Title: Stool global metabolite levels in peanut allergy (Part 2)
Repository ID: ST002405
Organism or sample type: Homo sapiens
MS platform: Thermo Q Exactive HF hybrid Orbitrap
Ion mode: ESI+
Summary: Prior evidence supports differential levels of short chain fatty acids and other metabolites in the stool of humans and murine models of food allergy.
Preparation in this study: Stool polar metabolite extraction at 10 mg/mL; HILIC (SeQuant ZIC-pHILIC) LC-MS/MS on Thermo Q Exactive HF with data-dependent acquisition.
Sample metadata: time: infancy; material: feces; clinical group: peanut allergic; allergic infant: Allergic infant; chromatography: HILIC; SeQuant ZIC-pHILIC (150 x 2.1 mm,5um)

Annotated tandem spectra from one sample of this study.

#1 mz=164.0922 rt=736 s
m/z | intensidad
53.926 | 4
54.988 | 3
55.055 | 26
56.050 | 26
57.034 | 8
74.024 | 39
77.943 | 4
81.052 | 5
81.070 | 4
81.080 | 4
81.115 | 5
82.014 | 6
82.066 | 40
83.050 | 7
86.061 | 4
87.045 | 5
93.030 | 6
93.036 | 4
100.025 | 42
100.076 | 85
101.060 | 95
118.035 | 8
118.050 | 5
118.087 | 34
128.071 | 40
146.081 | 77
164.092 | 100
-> Ion C6H14NO4+, likely [M+H]+ of C6H13NO4; structure open. Class: Carboxylic acids and derivatives.
Candidates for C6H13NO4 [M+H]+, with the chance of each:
  2-amino-5,6-dihydroxyhexanoic acid, NC(CCC(O)CO)C(=O)O 15%
  2-amino-6,6-dihydroxyhexanoic acid, NC(CCCC(O)O)C(=O)O 6%
  something else 79%
Fragment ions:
  55.055 C4H7+
  56.050 C3H6N+
  57.034 C3H5O+
  74.024 C2H4NO2+
  82.066 C5H8N+
  83.050 C5H7O+
  86.061 C4H8NO+
  87.045 C4H7O2+
  100.076 C5H10NO+
  101.060 C5H9O2+
  118.050 C4H8NO3+
  118.087 C5H12NO2+
  128.071 C6H10NO2+
  146.081 C6H12NO3+
  164.092 C6H14NO4+ (precursor)

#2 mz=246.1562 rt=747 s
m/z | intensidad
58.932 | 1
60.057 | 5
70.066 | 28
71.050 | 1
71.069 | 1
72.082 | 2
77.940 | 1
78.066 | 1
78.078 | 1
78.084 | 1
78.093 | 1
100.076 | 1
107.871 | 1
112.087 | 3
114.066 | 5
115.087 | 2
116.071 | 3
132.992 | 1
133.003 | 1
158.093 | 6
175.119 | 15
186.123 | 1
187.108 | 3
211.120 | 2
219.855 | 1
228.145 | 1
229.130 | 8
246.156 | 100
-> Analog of 2-(2-amino-5-carbamimidamidopentanamido)-3-methylpentanoic acid (CCC(C)C(NC(=O)C(N)CCCN=C(N)N)C(=O)O); mass difference -42.0470, -C3H6. Likely C9H19N5O3, observed as [M+H]+. The formula is firmer than the structure.
Fragment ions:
  70.066 C4H8N+
  71.050 C4H7O+
  72.082 C4H10N+
  112.087 C5H10N3+
  114.066 C4H8N3O+
  115.087 C5H11N2O+
  116.071 C5H10NO2+
  158.093 C6H12N3O2+
  175.119 C6H15N4O2+
  186.123 C8H16N3O2+
  187.108 C8H15N2O3+
  211.120 C9H15N4O2+
  228.145 C9H18N5O2+
  229.130 C9H17N4O3+
  246.156 C9H20N5O3+ (precursor)

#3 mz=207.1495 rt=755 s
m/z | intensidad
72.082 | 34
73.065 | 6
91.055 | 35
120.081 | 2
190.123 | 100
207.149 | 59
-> Ion C12H19N2O+, likely [M+H]+ of C12H18N2O; structure open. Class: Benzene and substituted derivatives.
Candidates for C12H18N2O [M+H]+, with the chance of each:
  N-(4-aminobutyl)-2-phenylacetamide, NCCCCNC(=O)Cc1ccccc1 (in silico) 22%
  something else 78%
Fragment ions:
  72.082 C4H10N+
  73.065 C4H9O+
  91.055 C7H7+
  190.123 C12H16NO+
  207.149 C12H19N2O+ (precursor)

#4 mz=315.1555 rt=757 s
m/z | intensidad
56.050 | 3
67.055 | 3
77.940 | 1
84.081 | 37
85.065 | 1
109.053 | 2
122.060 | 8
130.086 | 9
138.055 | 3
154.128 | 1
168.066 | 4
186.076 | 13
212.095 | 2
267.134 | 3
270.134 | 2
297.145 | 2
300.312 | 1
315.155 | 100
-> Ion formula C14H23N2O6+; adduct and structure open. Class: Carboxylic acids and derivatives.
Fragment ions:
  56.050 C3H6N+
  67.055 C5H7+
  84.081 C5H10N+
  122.060 C7H8NO+
  130.086 C6H12NO2+
  138.055 C7H8NO2+
  168.066 C8H10NO3+
  186.076 C8H12NO4+
  267.134 C13H19N2O4+
  270.134 C13H20NO5+
  297.145 C14H21N2O5+
  315.155 C14H23N2O6+ (precursor)

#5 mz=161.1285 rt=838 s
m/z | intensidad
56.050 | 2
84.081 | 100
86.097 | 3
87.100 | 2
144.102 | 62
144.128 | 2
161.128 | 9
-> Ion formula C7H17N2O2+; adduct and structure open. Class: Carboxylic acids and derivatives.
Fragment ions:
  84.081 C5H10N+
  144.102 C7H14NO2+
  161.128 C7H17N2O2+ (precursor)

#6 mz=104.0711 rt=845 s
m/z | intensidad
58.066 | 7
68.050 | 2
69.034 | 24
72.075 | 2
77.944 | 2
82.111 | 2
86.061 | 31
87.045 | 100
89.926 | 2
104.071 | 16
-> Ion C4H10NO2+, likely [M+H]+ of C4H9NO2; structure open.
Candidates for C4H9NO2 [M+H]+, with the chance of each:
  gamma-Aminobutyric acid, NCCCC(=O)O 45%
  something else 55%
Fragment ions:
  58.066 C3H8N+
  69.034 C4H5O+
  86.061 C4H8NO+
  87.045 C4H7O2+
  104.071 C4H10NO2+ (precursor)

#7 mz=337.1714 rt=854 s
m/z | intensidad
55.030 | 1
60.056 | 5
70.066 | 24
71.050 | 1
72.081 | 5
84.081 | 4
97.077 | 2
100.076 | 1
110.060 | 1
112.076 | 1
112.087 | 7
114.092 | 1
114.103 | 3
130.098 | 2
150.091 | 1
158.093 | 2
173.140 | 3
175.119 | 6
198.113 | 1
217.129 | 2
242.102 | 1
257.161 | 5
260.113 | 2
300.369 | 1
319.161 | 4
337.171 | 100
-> Ion C12H25N4O7+, likely [M+H]+ of C12H24N4O7; structure open.
Candidates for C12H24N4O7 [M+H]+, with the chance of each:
  N2-Fructopyranosylarginine, N=C(N)NCCCC(NCC1(O)OCC(O)C(O)C1O)C(=O)O 11%
  N=C(N)N(CCCC(N)C(=O)O)CC1(O)OCC(O)C(O)C1O 5%
  NC(N)=NCCCC(NCC(=O)C(O)C(O)C(O)CO)C(=O)O 5%
  NC(N)=NCCCC(NC1C(O)OC(CO)C(O)C1O)C(=O)O 4%
  something else 75%
Fragment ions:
  70.066 C4H8N+
  71.050 C4H7O+
  72.081 C4H10N+
  84.081 C5H10N+
  97.077 C5H9N2+
  112.076 C6H10NO+
  112.087 C5H10N3+
  114.103 C5H12N3+
  130.098 C5H12N3O+
  158.093 C6H12N3O2+
  173.140 C7H17N4O+
  175.119 C6H15N4O2+
  198.113 C10H16NO3+
  217.129 C8H17N4O3+
  242.102 C11H16NO5+
  257.161 C11H21N4O3+
  260.113 C11H18NO6+
  319.161 C12H23N4O6+
  337.171 C12H25N4O7+ (precursor)

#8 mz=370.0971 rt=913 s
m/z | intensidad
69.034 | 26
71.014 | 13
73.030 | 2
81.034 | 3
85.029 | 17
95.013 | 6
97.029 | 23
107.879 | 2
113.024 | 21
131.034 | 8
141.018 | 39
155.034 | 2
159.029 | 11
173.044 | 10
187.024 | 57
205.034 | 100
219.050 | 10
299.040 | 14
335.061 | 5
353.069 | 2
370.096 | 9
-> Ion C12H20NO12+, likely [M+NH4]+ of C12H16O12; structure open.
Fragment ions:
  69.034 C4H5O+
  71.014 C3H3O2+
  85.029 C4H5O2+
  95.013 C5H3O2+
  97.029 C5H5O2+
  113.024 C5H5O3+
  131.034 C5H7O4+
  141.018 C6H5O4+
  159.029 C6H7O5+
  173.044 C7H9O5+
  187.024 C7H7O6+
  205.034 C7H9O7+
  219.050 C8H11O7+
  299.040 C12H11O9+
  335.061 C12H15O11+
  370.096 C12H20NO12+ (precursor)

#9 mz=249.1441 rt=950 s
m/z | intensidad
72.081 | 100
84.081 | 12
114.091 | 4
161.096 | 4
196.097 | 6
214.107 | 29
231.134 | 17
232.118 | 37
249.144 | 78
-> Ion formula probably C10H21N2O5+.
Fragment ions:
  72.081 C4H10N+
  84.081 C5H10N+
  196.097 C10H14NO3+
  214.107 C10H16NO4+
  231.134 C10H19N2O4+
  232.118 C10H18NO5+
  249.144 C10H21N2O5+ (precursor)

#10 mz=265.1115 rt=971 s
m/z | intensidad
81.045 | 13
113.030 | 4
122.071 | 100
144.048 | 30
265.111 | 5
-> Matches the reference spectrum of Thiamine. Formula C12H17N4OS, ion [M]+, structure Cc1ncc(C[n+]2csc(CCO)c2C)c(=N)[nH]1. Belongs to Organoheterocyclic compounds > Diazines.
Fragment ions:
  81.045 C4H5N2+
  122.071 C6H8N3+ (piece *Cc1cnc(C)[nH]c1=N)
  144.048 C6H10NOS+
  265.111 C12H17N4OS+ (precursor)

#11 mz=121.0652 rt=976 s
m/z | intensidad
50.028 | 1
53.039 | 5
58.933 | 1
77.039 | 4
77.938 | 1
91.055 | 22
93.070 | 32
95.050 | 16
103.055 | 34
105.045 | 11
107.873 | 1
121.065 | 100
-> Ion formula C8H9O+; adduct and structure open.
Fragment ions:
  53.039 C4H5+
  77.039 C6H5+
  91.055 C7H7+
  93.070 C7H9+
  95.050 C6H7O+
  103.055 C8H7+
  121.065 C8H9O+ (precursor)

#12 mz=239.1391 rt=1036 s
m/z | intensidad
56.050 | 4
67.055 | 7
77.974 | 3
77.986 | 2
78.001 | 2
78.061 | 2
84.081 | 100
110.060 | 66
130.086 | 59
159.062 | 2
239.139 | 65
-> Ion C12H19N2O3+, likely [M+H]+ of C12H18N2O3; structure open.
Candidates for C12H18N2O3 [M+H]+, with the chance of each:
  2-amino-6-(2-methyl-4-oxopyridin-1-yl)hexanoic acid, Cc1cc(=O)ccn1CCCCC(N)C(=O)O 8%
  NC(CCCCNc1ccc(O)cc1)C(=O)O (in silico) 3%
  something else 89%
Fragment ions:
  67.055 C5H7+
  84.081 C5H10N+
  110.060 C6H8NO+
  130.086 C6H12NO2+
  239.139 C12H19N2O3+ (precursor)

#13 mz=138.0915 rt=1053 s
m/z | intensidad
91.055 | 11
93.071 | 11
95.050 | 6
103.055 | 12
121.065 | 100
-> Ion formula C8H12NO+; adduct and structure open. Class: Benzene and substituted derivatives.
Fragment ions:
  91.055 C7H7+
  93.071 C7H9+
  95.050 C6H7O+
  103.055 C8H7+
  121.065 C8H9O+

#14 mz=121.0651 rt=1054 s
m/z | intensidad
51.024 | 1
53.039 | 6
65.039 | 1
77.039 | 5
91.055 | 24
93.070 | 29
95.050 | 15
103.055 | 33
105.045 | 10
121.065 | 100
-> Ion formula C8H9O+; adduct and structure open.
Fragment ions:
  53.039 C4H5+
  77.039 C6H5+
  91.055 C7H7+
  93.070 C7H9+
  95.050 C6H7O+
  103.055 C8H7+
  121.065 C8H9O+ (precursor)

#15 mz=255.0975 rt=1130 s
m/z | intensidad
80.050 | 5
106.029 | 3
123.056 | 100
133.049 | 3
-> [M]+ of C11H15N2O5: Nicotinamide riboside, NC(=O)c1ccc[n+](C2OC(CO)C(O)C2O)c1. Class: Organooxygen compounds.
Candidates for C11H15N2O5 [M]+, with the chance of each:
  Nicotinamide riboside, NC(=O)c1ccc[n+](C2OC(CO)C(O)C2O)c1 93%
  something else 7%
Fragment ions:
  80.050 C5H6N+
  123.056 C6H7N2O+

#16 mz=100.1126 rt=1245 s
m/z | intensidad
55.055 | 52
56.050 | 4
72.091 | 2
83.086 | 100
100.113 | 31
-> Ion formula C6H14N+; adduct and structure open. Class: Organonitrogen compounds.
Fragment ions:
  55.055 C4H7+
  56.050 C3H6N+
  83.086 C6H11+
  100.113 C6H14N+ (precursor)

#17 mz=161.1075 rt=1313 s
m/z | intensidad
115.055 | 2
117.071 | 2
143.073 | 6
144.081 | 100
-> Ion C10H13N2+, likely [M+H]+ of C10H12N2; structure open. Class: Indoles and derivatives.
Candidates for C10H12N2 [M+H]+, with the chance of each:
  Tryptamine, NCCc1c[nH]c2ccccc12 20%
  something else 80%
Fragment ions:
  144.081 C10H10N+
